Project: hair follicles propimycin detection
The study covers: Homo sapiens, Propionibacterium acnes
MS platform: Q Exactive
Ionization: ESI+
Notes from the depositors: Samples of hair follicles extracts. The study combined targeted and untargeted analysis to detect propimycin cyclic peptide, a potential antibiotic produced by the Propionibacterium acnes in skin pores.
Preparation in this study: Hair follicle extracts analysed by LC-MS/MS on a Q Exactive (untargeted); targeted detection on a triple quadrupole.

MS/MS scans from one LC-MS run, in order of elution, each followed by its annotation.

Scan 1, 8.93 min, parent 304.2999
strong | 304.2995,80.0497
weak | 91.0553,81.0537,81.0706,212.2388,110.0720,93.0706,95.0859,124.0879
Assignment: [M]+ of C21H38N: Cetylpyridinium, CCCCCCCCCCCCCCCC[n+]1ccccc1, or an isomer much like it. Confidence 0.94.
Chance of each structure for C21H38N [M]+: Cetylpyridinium, CCCCCCCCCCCCCCCC[n+]1ccccc1, p=0.94 | other, p=0.06

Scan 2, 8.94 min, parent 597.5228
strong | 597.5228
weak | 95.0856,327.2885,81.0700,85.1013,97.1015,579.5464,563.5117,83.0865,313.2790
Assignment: Composition C38H70NaO3+; not identified further. Another ion of the same compound would help confirm this. Confidence 0.93.

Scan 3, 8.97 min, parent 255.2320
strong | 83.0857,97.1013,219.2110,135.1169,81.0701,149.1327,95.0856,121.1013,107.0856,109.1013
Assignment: Composition C16H31O2+; not identified further. Likely class: Fatty Acyls. Confidence 1.00.

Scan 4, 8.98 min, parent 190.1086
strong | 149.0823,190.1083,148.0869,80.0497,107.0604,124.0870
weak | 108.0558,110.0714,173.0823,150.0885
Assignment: Composition C9H12N5+; not identified further. Confidence 0.97.

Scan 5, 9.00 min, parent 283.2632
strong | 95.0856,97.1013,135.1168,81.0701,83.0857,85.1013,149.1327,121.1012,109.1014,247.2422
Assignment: Composition C18H35O2+; not identified further. Confidence 1.00.

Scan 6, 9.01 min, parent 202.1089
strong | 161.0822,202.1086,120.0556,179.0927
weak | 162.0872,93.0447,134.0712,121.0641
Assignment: Composition C10H12N5+; not identified further. Confidence 0.99.

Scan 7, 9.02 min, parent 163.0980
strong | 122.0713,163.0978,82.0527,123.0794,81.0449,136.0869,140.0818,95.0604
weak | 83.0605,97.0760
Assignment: Composition C8H11N4+; not identified further. Confidence 1.00.

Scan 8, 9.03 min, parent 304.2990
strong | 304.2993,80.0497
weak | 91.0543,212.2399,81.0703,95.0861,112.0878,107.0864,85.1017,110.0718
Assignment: [M]+ of C21H38N: Cetylpyridinium, CCCCCCCCCCCCCCCC[n+]1ccccc1, or an isomer much like it. Confidence 0.94.
Chance of each structure for C21H38N [M]+: Cetylpyridinium, CCCCCCCCCCCCCCCC[n+]1ccccc1, p=0.94 | other, p=0.06
